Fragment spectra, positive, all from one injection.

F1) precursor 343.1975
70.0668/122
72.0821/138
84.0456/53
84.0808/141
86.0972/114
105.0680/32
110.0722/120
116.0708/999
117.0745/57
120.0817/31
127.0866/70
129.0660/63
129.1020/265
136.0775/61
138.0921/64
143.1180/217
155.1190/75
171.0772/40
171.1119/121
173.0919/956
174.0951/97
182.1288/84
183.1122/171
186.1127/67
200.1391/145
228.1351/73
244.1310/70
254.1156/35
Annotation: Likely formula C15H26N4O5 ([M+H]+, ion C15H27N4O5+). Class: Polypeptides. RT 1.3 min.
Fragment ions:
  m/z 84.0456 C4H6NO+
  m/z 84.0808 C5H10N+
  m/z 86.0972 C5H12N+
  m/z 110.0722 C5H8N3+
  m/z 116.0708 C5H10NO2+
  m/z 127.0866 C6H11N2O+
  m/z 129.0660 C5H9N2O2+
  m/z 138.0921 C8H12NO+
  m/z 143.1180 C7H15N2O+
  m/z 155.1190 C8H15N2O+ (C7H12N2O4 lost)
  m/z 171.0772 C7H11N2O3+ (C8H16N2O2 lost)
  m/z 171.1119 C8H15N2O2+ (C7H12N2O3 lost)
  m/z 173.0919 C7H13N2O3+ (C8H14N2O2 lost)
  m/z 182.1288 C9H16N3O+ (C6H11NO4 lost)
  m/z 183.1122 C9H15N2O2+ (C6H12N2O3 lost)
  m/z 186.1127 C9H16NO3+ (C6H11N3O2 lost)
  m/z 200.1391 C9H18N3O2+ (C6H9NO3 lost)
  m/z 228.1351 C10H18N3O3+ (C5H9NO2 lost)
Structure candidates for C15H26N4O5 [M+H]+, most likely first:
  CC(NC(=O)C(N)C(C)C)C(=O)NCC(=O)N1CCCC1C(=O)O (in silico) (8%)
  CC(N)C(=O)NC(C(=O)NCC(=O)N1CCCC1C(=O)O)C(C)C (4%)
  none of these (88%)

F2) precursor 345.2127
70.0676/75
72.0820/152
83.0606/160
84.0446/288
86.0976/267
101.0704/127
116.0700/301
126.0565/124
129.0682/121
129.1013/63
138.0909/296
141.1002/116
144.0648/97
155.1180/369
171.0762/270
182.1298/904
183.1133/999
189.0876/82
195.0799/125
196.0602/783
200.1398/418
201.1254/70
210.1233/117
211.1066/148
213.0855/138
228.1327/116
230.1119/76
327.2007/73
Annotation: Likely formula C15H28N4O5 ([M+H]+, ion C15H29N4O5+). RT 1.9 min.
Fragment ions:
  m/z 72.0820 C4H10N+
  m/z 83.0606 C4H7N2+
  m/z 84.0446 C4H6NO+
  m/z 86.0976 C5H12N+
  m/z 101.0704 C4H9N2O+
  m/z 116.0700 C5H10NO2+
  m/z 138.0909 C8H12NO+
  m/z 144.0648 C6H10NO3+
  m/z 155.1180 C8H15N2O+ (C7H14N2O4 lost)
  m/z 171.0762 C7H11N2O3+ (C8H18N2O2 lost)
  m/z 183.1133 C9H15N2O2+ (C6H14N2O3 lost)
  m/z 189.0876 C7H13N2O4+ (C8H16N2O lost)
  m/z 200.1398 C9H18N3O2+ (C6H11NO3 lost)
  m/z 210.1233 C10H16N3O2+ (C5H13NO3 lost)
  m/z 211.1066 C10H15N2O3+ (C5H14N2O2 lost)
  m/z 213.0855 C9H13N2O4+ (C6H16N2O lost)
  m/z 228.1327 C10H18N3O3+ (C5H11NO2 lost)
  m/z 230.1119 C9H16N3O4+ (C6H13NO lost)
  m/z 327.2007 C15H27N4O4+ (H2O lost)
Structure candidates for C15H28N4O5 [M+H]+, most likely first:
  Gln-Val-Val, CC(C)C(NC(=O)C(NC(=O)C(N)CCC(N)=O)C(C)C)C(=O)O (45%)
  Val-Gln-Val, CC(C)C(N)C(=O)NC(CCC(N)=O)C(=O)NC(C(=O)O)C(C)C (5%)
  none of these (50%)

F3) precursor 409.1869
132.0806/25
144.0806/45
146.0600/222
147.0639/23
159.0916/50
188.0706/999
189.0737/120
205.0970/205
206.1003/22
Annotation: The ion is C22H25N4O4+. Class: Indoles and derivatives. RT 1.5 min.
Fragment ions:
  m/z 144.0806 C10H10N+
  m/z 146.0600 C9H8NO+
  m/z 159.0916 C10H11N2+
  m/z 188.0706 C11H10NO2+
  m/z 205.0970 C11H13N2O2+
Structure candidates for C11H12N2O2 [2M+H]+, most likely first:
  Tryptophan, NC(Cc1c[nH]c2ccccc12)C(=O)O (30%)
  none of these (70%)

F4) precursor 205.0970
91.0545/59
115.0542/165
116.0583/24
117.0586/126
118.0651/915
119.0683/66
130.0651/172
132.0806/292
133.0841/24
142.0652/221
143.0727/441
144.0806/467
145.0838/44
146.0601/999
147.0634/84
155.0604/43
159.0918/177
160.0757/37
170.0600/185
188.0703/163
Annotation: [M+H]+, C11H12N2O2, c1ccc2c(CC(N)C(=O)O)c[nH]c2c1, Tryptophan [level 2]. RT 1.5 min.
Fragment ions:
  m/z 91.0545 C7H7+ (C4H6N2O2 lost)
  m/z 115.0542 C9H7+ (C2H6N2O2 lost)
  m/z 118.0651 C8H8N+ from *c1c[nH]c2ccccc12
  m/z 130.0651 C9H8N+ indolylmethyl (quinolinium)
  m/z 132.0806 C9H10N+ from *Cc1c[nH]c2ccccc12
  m/z 142.0652 C10H8N+ (CH5NO2 lost)
  m/z 143.0727 C10H9N+•
  m/z 144.0806 C10H10N+ (CH3NO2 lost)
  m/z 146.0601 C9H8NO+ (C2H5NO lost)
  m/z 159.0918 C10H11N2+ tryptophan immonium
  m/z 170.0600 C11H8NO+ (H2O + NH3 lost)
  m/z 188.0703 C11H10NO2+ (NH3 lost)

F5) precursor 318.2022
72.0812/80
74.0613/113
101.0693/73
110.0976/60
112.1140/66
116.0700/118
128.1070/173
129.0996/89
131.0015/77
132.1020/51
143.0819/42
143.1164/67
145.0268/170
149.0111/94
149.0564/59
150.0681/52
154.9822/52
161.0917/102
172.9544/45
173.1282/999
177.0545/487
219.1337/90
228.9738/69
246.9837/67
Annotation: Likely formula C14H27N3O5 ([M+H]+, ion C14H28N3O5+). RT 2.2 min.
Fragment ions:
  m/z 72.0812 C4H10N+
  m/z 74.0613 C3H8NO+
  m/z 110.0976 C7H12N+
  m/z 116.0700 C5H10NO2+
  m/z 128.1070 C7H14NO+ (C7H14N2O4 lost)
  m/z 132.1020 C6H14NO2+ (C8H14N2O3 lost)
  m/z 143.0819 C6H11N2O2+ (C8H17NO3 lost)
  m/z 149.0564 C4H9N2O4+ (C10H19NO lost)
  m/z 161.0917 C6H13N2O3+ (C8H15NO2 lost)
  m/z 173.1282 C8H17N2O2+ (C6H11NO3 lost)
  m/z 219.1337 C9H19N2O4+ (C5H9NO lost)
Structure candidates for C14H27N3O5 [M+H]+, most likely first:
  Ser-Leu-Val, CC(C)CC(NC(=O)C(N)CO)C(=O)NC(C(=O)O)C(C)C (8%)
  Thr-Val-Val, CC(C)C(NC(=O)C(NC(=O)C(N)C(C)O)C(C)C)C(=O)O (7%)
  none of these (85%)

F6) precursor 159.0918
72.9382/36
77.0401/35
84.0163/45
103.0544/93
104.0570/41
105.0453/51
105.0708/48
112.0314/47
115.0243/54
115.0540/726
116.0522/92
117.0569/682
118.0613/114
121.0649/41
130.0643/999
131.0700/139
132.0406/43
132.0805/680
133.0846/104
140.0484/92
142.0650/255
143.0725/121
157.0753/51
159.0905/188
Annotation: Likely formula C10H10N2 ([M+H]+, ion C10H11N2+). Class: Indoles and derivatives. RT 1.7 min.
Fragment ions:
  m/z 103.0544 C8H7+ (C2H4N2 lost)
  m/z 105.0453 C6H5N2+ (C4H6 lost)
  m/z 105.0708 C8H9+ (C2H2N2 lost)
  m/z 115.0540 C9H7+ (CH4N2 lost)
  m/z 117.0569 C8H7N+•
  m/z 130.0643 C9H8N+ (CH3N lost)
  m/z 132.0805 C9H10N+ (HCN lost)
  m/z 142.0650 C10H8N+ (NH3 lost)
  m/z 143.0725 C10H9N+•
  m/z 159.0905 precursor
Structure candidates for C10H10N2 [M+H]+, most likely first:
  1,2,3,4-tetrahydropyrrolo[2,3-b]indole, c1ccc2c3c([nH]c2c1)NCC3 (39%)
  3-(aziridin-2-yl)-1H-indole, c1ccc2c(C3CN3)c[nH]c2c1 (10%)
  2-(1H-indol-3-yl)ethanimine, N=CCc1c[nH]c2ccccc12 (6%)
  none of these (45%)

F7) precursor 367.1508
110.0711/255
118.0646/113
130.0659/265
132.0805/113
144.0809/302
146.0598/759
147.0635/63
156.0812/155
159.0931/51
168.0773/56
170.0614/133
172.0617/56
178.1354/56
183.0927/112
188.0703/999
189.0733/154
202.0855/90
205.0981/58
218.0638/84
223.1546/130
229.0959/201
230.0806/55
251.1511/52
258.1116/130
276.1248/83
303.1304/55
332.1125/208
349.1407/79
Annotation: Formula C17H22N2O7, ion [M+H]+. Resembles 1-beta-D-Glucopyranosyl-L-tryptophan (c1ccc2c(c1)c(CC(N)C(=O)O)cn2C1OC(CO)C(O)C(O)C1O) but not peak for peak; possibly an isomer. RT 1.6 min.
Fragment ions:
  m/z 118.0646 C8H8N+
  m/z 130.0659 C9H8N+
  m/z 132.0805 C9H10N+
  m/z 144.0809 C10H10N+
  m/z 146.0598 C9H8NO+
  m/z 156.0812 C11H10N+
  m/z 172.0617 C7H10NO4+ (C10H13NO3 lost)
  m/z 183.0927 C12H11N2+ (C5H12O7 lost)
  m/z 188.0703 C11H10NO2+ (C6H13NO5 lost)
  m/z 202.0855 C12H12NO2+ (C5H11NO5 lost)
  m/z 229.0959 C13H13N2O2+ (C4H10O5 lost)
  m/z 230.0806 C13H12NO3+ (C4H11NO4 lost)
  m/z 258.1116 C15H16NO3+ (C2H7NO4 lost)
  m/z 276.1248 C15H18NO4+ (C2H5NO3 lost)
  m/z 332.1125 C17H18NO6+ (H2O + NH3 lost)

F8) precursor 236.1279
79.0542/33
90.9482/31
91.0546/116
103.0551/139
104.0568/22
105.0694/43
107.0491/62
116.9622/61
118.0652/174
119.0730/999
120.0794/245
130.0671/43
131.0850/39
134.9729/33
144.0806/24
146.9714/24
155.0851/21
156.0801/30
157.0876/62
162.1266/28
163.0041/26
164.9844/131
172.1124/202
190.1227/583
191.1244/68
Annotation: Likely formula C13H17NO3 ([M+H]+, ion C13H18NO3+). Class: Carboxylic acids and derivatives. RT 2.2 min.
Fragment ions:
  m/z 91.0546 C7H7+ (C6H11NO3 lost)
  m/z 103.0551 C8H7+ (C5H11NO3 lost)
  m/z 105.0694 C8H9+ (C5H9NO3 lost)
  m/z 107.0491 C7H7O+ (C6H11NO2 lost)
  m/z 118.0652 C8H8N+ (C5H10O3 lost)
  m/z 119.0730 C8H9N+•
  m/z 172.1124 C12H14N+ (CH2O2 + H2O lost)
  m/z 190.1227 C12H16NO+ (CH2O2 lost)
Structure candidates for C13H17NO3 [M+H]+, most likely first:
  CC(=O)C(C)NC(Cc1ccccc1)C(=O)O (in silico) (19%)
  none of these (81%)

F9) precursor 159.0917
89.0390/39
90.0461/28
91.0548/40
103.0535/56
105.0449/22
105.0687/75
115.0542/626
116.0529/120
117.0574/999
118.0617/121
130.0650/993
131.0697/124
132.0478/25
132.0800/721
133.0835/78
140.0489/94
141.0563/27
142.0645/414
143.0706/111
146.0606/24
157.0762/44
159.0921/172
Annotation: Likely formula C10H10N2 ([M+H]+, ion C10H11N2+). Class: Indoles and derivatives. RT 1.5 min.
Fragment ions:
  m/z 91.0548 C7H7+ (C3H4N2 lost)
  m/z 103.0535 C8H7+ (C2H4N2 lost)
  m/z 105.0687 C8H9+ (C2H2N2 lost)
  m/z 115.0542 C9H7+ (CH4N2 lost)
  m/z 117.0574 C8H7N+•
  m/z 130.0650 C9H8N+ (CH3N lost)
  m/z 132.0800 C9H10N+ (HCN lost)
  m/z 142.0645 C10H8N+ (NH3 lost)
  m/z 159.0921 precursor
Structure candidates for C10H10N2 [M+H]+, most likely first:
  1,2,3,4-tetrahydropyrrolo[2,3-b]indole, c1ccc2c3c([nH]c2c1)NCC3 (39%)
  3-(aziridin-2-yl)-1H-indole, c1ccc2c(C3CN3)c[nH]c2c1 (10%)
  2-(1H-indol-3-yl)ethanimine, N=CCc1c[nH]c2ccccc12 (6%)
  none of these (45%)

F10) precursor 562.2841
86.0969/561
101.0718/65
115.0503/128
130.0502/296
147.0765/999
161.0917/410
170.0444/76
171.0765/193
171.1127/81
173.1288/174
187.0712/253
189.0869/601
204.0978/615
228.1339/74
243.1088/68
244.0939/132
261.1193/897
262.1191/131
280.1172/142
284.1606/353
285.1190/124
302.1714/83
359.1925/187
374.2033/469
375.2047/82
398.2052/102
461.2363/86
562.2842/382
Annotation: Likely formula C22H39N7O10 ([M+H]+, ion C22H40N7O10+). RT 1.3 min.
Fragment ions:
  m/z 86.0969 C5H12N+
  m/z 101.0718 C4H9N2O+
  m/z 115.0503 C4H7N2O2+
  m/z 130.0502 C5H8NO3+
  m/z 147.0765 C5H11N2O3+
  m/z 161.0917 C6H13N2O3+
  m/z 170.0444 C7H8NO4+
  m/z 171.0765 C7H11N2O3+
  m/z 171.1127 C8H15N2O2+
  m/z 173.1288 C8H17N2O2+
  m/z 187.0712 C7H11N2O4+
  m/z 228.1339 C10H18N3O3+
  m/z 261.1193 C9H17N4O5+
  m/z 262.1191 C13H16N3O3+
  m/z 398.2052 C17H28N5O6+ (C5H12N2O4 lost)
  m/z 461.2363 C18H33N6O8+ (C4H7NO2 lost)
  m/z 562.2842 precursor

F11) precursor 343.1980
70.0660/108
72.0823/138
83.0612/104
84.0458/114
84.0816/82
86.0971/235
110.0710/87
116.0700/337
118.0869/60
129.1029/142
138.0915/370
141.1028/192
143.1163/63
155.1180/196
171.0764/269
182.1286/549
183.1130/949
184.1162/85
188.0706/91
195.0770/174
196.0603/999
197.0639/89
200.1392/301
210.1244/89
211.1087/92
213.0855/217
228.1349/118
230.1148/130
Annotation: Likely formula C15H26N4O5 ([M+H]+, ion C15H27N4O5+). RT 1.6 min.
Fragment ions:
  m/z 70.0660 C4H8N+
  m/z 83.0612 C4H7N2+
  m/z 84.0816 C5H10N+
  m/z 86.0971 C5H12N+
  m/z 110.0710 C5H8N3+
  m/z 116.0700 C5H10NO2+
  m/z 118.0869 C5H12NO2+
  m/z 138.0915 C8H12NO+
  m/z 141.1028 C7H13N2O+
  m/z 155.1180 C8H15N2O+ (C7H12N2O4 lost)
  m/z 171.0764 C7H11N2O3+ (C8H16N2O2 lost)
  m/z 182.1286 C9H16N3O+ (C6H11NO4 lost)
  m/z 183.1130 C9H15N2O2+ (C6H12N2O3 lost)
  m/z 188.0706 C11H10NO2+ (C4H17N3O3 lost)
  m/z 195.0770 C9H11N2O3+ (C6H16N2O2 lost)
  m/z 196.0603 C9H10NO4+ (C6H17N3O lost)
  m/z 200.1392 C9H18N3O2+ (C6H9NO3 lost)
  m/z 210.1244 C10H16N3O2+ (C5H11NO3 lost)
  m/z 211.1087 C10H15N2O3+ (C5H12N2O2 lost)
  m/z 213.0855 C9H13N2O4+ (C6H14N2O lost)
  m/z 228.1349 C10H18N3O3+ (C5H9NO2 lost)

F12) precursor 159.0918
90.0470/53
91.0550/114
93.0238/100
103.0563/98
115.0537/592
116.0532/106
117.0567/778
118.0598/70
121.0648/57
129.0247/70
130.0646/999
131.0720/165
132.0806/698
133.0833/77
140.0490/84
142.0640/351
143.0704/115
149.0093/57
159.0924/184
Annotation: Likely formula C10H10N2 ([M+H]+, ion C10H11N2+). Class: Indoles and derivatives. RT 1.7 min.
Fragment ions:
  m/z 91.0550 C7H7+ (C3H4N2 lost)
  m/z 115.0537 C9H7+ (CH4N2 lost)
  m/z 117.0567 C8H7N+•
  m/z 130.0646 C9H8N+ (CH3N lost)
  m/z 131.0720 C9H9N+•
  m/z 132.0806 C9H10N+ (HCN lost)
  m/z 142.0640 C10H8N+ (NH3 lost)
  m/z 159.0924 precursor
Structure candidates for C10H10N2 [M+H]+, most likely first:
  1,2,3,4-tetrahydropyrrolo[2,3-b]indole, c1ccc2c3c([nH]c2c1)NCC3 (39%)
  3-(aziridin-2-yl)-1H-indole, c1ccc2c(C3CN3)c[nH]c2c1 (10%)
  2-(1H-indol-3-yl)ethanimine, N=CCc1c[nH]c2ccccc12 (6%)
  none of these (45%)

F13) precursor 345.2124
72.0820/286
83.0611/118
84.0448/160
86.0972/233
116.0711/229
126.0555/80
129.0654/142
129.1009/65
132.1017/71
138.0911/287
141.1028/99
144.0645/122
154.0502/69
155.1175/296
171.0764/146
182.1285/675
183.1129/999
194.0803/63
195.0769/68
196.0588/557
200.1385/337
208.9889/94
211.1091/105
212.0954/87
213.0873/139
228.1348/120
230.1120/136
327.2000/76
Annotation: Likely formula C15H28N4O5 ([M+H]+, ion C15H29N4O5+). RT 1.8 min.
Fragment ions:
  m/z 72.0820 C4H10N+
  m/z 83.0611 C4H7N2+
  m/z 84.0448 C4H6NO+
  m/z 86.0972 C5H12N+
  m/z 116.0711 C5H10NO2+
  m/z 126.0555 C6H8NO2+
  m/z 129.0654 C5H9N2O2+
  m/z 132.1017 C6H14NO2+
  m/z 138.0911 C8H12NO+
  m/z 141.1028 C7H13N2O+
  m/z 154.0502 C7H8NO3+ (C8H21N3O2 lost)
  m/z 155.1175 C8H15N2O+ (C7H14N2O4 lost)
  m/z 171.0764 C7H11N2O3+ (C8H18N2O2 lost)
  m/z 182.1285 C9H16N3O+ (C6H13NO4 lost)
  m/z 183.1129 C9H15N2O2+ (C6H14N2O3 lost)
  m/z 200.1385 C9H18N3O2+ (C6H11NO3 lost)
  m/z 211.1091 C10H15N2O3+ (C5H14N2O2 lost)
  m/z 213.0873 C9H13N2O4+ (C6H16N2O lost)
  m/z 228.1348 C10H18N3O3+ (C5H11NO2 lost)
  m/z 230.1120 C9H16N3O4+ (C6H13NO lost)
Structure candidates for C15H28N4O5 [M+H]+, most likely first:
  Gln-Val-Val, CC(C)C(NC(=O)C(NC(=O)C(N)CCC(N)=O)C(C)C)C(=O)O (45%)
  Val-Gln-Val, CC(C)C(N)C(=O)NC(CCC(N)=O)C(=O)NC(C(=O)O)C(C)C (5%)
  none of these (50%)

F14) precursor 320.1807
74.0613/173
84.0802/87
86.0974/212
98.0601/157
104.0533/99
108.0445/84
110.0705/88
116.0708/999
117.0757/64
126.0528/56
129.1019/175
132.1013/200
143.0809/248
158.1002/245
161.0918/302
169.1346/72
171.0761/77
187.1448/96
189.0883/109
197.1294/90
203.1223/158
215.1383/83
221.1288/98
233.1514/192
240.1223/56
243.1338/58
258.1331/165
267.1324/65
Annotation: Likely formula C13H25N3O6 ([M+H]+, ion C13H26N3O6+). Class: Carboxylic acids and derivatives. RT 1.4 min.
Fragment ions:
  m/z 84.0802 C5H10N+
  m/z 86.0974 C5H12N+
  m/z 98.0601 C5H8NO+
  m/z 108.0445 C6H6NO+
  m/z 110.0705 C5H8N3+
  m/z 116.0708 C5H10NO2+
  m/z 132.1013 C6H14NO2+ (C7H12N2O4 lost)
  m/z 143.0809 C6H11N2O2+ (C7H15NO4 lost)
  m/z 161.0918 C6H13N2O3+ (C7H13NO3 lost)
  m/z 169.1346 C9H17N2O+ (C4H9NO5 lost)
  m/z 171.0761 C7H11N2O3+ (C6H15NO3 lost)
  m/z 187.1448 C9H19N2O2+ (C4H7NO4 lost)
  m/z 189.0883 C7H13N2O4+ (C6H13NO2 lost)
  m/z 197.1294 C10H17N2O2+ (C3H9NO4 lost)
  m/z 215.1383 C10H19N2O3+ (C3H7NO3 lost)
  m/z 221.1288 C12H17N2O2+ (CH9NO4 lost)
  m/z 240.1223 C12H18NO4+ (CH8N2O2 lost)
  m/z 243.1338 C11H19N2O4+ (C2H7NO2 lost)
  m/z 258.1331 C12H20NO5+ (CH6N2O lost)
  m/z 267.1324 C13H19N2O4+ (2 H2O + NH3 lost)
Structure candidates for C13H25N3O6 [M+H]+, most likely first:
  Ser-Thr-Ile, CCC(C)C(NC(=O)C(NC(=O)C(N)CO)C(C)O)C(=O)O (10%)
  Ser-Thr-Leu, CC(C)CC(NC(=O)C(NC(=O)C(N)CO)C(C)O)C(=O)O (10%)
  none of these (80%)

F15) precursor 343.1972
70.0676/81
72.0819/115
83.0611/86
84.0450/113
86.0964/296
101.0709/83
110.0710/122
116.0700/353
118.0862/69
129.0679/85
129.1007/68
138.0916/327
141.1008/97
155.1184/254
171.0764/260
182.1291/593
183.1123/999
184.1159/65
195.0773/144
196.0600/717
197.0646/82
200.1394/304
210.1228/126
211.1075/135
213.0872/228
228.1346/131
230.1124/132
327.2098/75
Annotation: Likely formula C15H26N4O5 ([M+H]+, ion C15H27N4O5+). RT 1.6 min.
Fragment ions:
  m/z 72.0819 C4H10N+
  m/z 83.0611 C4H7N2+
  m/z 84.0450 C4H6NO+
  m/z 86.0964 C5H12N+
  m/z 101.0709 C4H9N2O+
  m/z 110.0710 C5H8N3+
  m/z 116.0700 C5H10NO2+
  m/z 118.0862 C5H12NO2+
  m/z 138.0916 C8H12NO+
  m/z 155.1184 C8H15N2O+ (C7H12N2O4 lost)
  m/z 171.0764 C7H11N2O3+ (C8H16N2O2 lost)
  m/z 182.1291 C9H16N3O+ (C6H11NO4 lost)
  m/z 183.1123 C9H15N2O2+ (C6H12N2O3 lost)
  m/z 195.0773 C9H11N2O3+ (C6H16N2O2 lost)
  m/z 196.0600 C9H10NO4+ (C6H17N3O lost)
  m/z 200.1394 C9H18N3O2+ (C6H9NO3 lost)
  m/z 210.1228 C10H16N3O2+ (C5H11NO3 lost)
  m/z 211.1075 C10H15N2O3+ (C5H12N2O2 lost)
  m/z 213.0872 C9H13N2O4+ (C6H14N2O lost)
  m/z 228.1346 C10H18N3O3+ (C5H9NO2 lost)
  m/z 230.1124 C9H16N3O4+ (C6H11NO lost)

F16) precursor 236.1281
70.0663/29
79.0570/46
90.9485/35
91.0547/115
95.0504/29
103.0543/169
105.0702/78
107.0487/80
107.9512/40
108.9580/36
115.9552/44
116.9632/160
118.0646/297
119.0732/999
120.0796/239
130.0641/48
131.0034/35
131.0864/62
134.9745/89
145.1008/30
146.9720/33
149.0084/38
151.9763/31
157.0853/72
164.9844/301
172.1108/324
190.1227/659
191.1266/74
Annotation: Likely formula C13H17NO3 ([M+H]+, ion C13H18NO3+). Class: Carboxylic acids and derivatives. RT 2.2 min.
Fragment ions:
  m/z 91.0547 C7H7+ (C6H11NO3 lost)
  m/z 103.0543 C8H7+ (C5H11NO3 lost)
  m/z 105.0702 C8H9+ (C5H9NO3 lost)
  m/z 107.0487 C7H7O+ (C6H11NO2 lost)
  m/z 118.0646 C8H8N+ (C5H10O3 lost)
  m/z 119.0732 C8H9N+•
  m/z 120.0796 C8H10N+ (C5H8O3 lost)
  m/z 130.0641 C9H8N+ (C4H10O3 lost)
  m/z 131.0864 C10H11+ (C3H7NO3 lost)
  m/z 157.0853 C8H13O3+ (C5H5N lost)
  m/z 172.1108 C12H14N+ (CH2O2 + H2O lost)
  m/z 190.1227 C12H16NO+ (CH2O2 lost)
Structure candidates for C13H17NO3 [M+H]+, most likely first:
  CC(=O)C(C)NC(Cc1ccccc1)C(=O)O (in silico) (17%)
  none of these (83%)

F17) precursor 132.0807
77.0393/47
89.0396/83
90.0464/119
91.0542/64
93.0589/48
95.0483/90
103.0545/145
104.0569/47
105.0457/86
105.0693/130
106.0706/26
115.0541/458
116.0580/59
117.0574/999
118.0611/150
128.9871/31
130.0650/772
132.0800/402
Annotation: The ion is C9H10N+. May be an in-source fragment. RT 1.5 min.
Fragment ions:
  m/z 77.0393 C6H5+ (C3H5N lost)
  m/z 89.0396 C7H5+ (C2H5N lost)
  m/z 90.0464 C7H6+•
  m/z 91.0542 C7H7+ (C2H3N lost)
  m/z 103.0545 C8H7+ (CH3N lost)
  m/z 105.0693 C8H9+ (HCN lost)
  m/z 115.0541 C9H7+ (NH3 lost)
  m/z 117.0574 C8H7N+•
  m/z 132.0800 precursor

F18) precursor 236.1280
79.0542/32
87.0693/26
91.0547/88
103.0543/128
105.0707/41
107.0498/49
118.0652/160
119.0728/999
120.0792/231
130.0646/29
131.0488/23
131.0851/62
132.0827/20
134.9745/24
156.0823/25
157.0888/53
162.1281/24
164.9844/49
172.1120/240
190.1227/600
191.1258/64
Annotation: Likely formula C13H17NO3 ([M+H]+, ion C13H18NO3+). Class: Carboxylic acids and derivatives. RT 2.2 min.
Fragment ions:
  m/z 91.0547 C7H7+ (C6H11NO3 lost)
  m/z 103.0543 C8H7+ (C5H11NO3 lost)
  m/z 105.0707 C8H9+ (C5H9NO3 lost)
  m/z 107.0498 C7H7O+ (C6H11NO2 lost)
  m/z 118.0652 C8H8N+ (C5H10O3 lost)
  m/z 119.0728 C8H9N+•
  m/z 131.0851 C10H11+ (C3H7NO3 lost)
  m/z 172.1120 C12H14N+ (CH2O2 + H2O lost)
  m/z 190.1227 C12H16NO+ (CH2O2 lost)
Structure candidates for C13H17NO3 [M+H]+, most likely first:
  CC(=O)C(C)NC(Cc1ccccc1)C(=O)O (in silico) (19%)
  none of these (81%)

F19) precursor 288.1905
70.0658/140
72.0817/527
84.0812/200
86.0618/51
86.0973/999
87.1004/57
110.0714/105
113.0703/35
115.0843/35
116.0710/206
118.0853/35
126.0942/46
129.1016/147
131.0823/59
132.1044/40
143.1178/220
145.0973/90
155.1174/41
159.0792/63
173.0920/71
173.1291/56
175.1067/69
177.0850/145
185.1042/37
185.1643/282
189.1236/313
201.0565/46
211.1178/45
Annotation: Likely formula C13H25N3O4 ([M+H]+, ion C13H26N3O4+). RT 1.3 min.
Fragment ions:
  m/z 70.0658 C4H8N+
  m/z 72.0817 C4H10N+
  m/z 84.0812 C5H10N+
  m/z 86.0973 C5H12N+
  m/z 110.0714 C5H8N3+ (C8H18O4 lost)
  m/z 116.0710 C5H10NO2+ (C8H16N2O2 lost)
  m/z 131.0823 C5H11N2O2+ (C8H15NO2 lost)
  m/z 143.1178 C7H15N2O+ (C6H11NO3 lost)
  m/z 145.0973 C6H13N2O2+ (C7H13NO2 lost)
  m/z 155.1174 C8H15N2O+ (C5H11NO3 lost)
  m/z 173.0920 C7H13N2O3+ (C6H13NO lost)
  m/z 173.1291 C8H17N2O2+ (C5H9NO2 lost)
  m/z 175.1067 C7H15N2O3+ (C6H11NO lost)
  m/z 185.1643 C10H21N2O+ (C3H5NO3 lost)
  m/z 189.1236 C8H17N2O3+ (C5H9NO lost)

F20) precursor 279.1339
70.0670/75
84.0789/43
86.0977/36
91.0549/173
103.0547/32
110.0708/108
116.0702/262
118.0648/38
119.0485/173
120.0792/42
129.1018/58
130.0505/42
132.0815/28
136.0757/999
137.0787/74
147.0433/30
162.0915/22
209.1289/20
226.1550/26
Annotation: Level 3: C14H18N2O4 | [M+H]+ | tyrosyl-proline or isomer | c1(CC(N)C(=O)N2CCCC2C(=O)O)ccc(O)cc1. Compound class: Carboxylic acids and derivatives. RT 1.3 min.
Fragment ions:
  m/z 91.0549 C7H7+ (C7H12N2O4 lost)
  m/z 116.0702 C5H10NO2+ (C9H9NO2 lost)
  m/z 118.0648 C8H8N+ (C6H11NO4 lost)
  m/z 119.0485 C8H7O+ (C6H12N2O3 lost)
  m/z 136.0757 C8H10NO+ (C6H9NO3 lost)
  m/z 147.0433 C9H7O2+ (C5H12N2O2 lost)

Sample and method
Source given for the study: food metagenome
Instrument: maXis
Preparation in this study: Foods extracted in ethanol; C18 reversed-phase UHPLC on a Bruker maXis Impact, positive polarity LC-MS/MS.
This injection: extract: ethanol; material: food; dose: 1x dilution; method: C18 RP-UHPLC, positive mode, maXis Impact
Data set: FOOD Project - Plate 1
Tags: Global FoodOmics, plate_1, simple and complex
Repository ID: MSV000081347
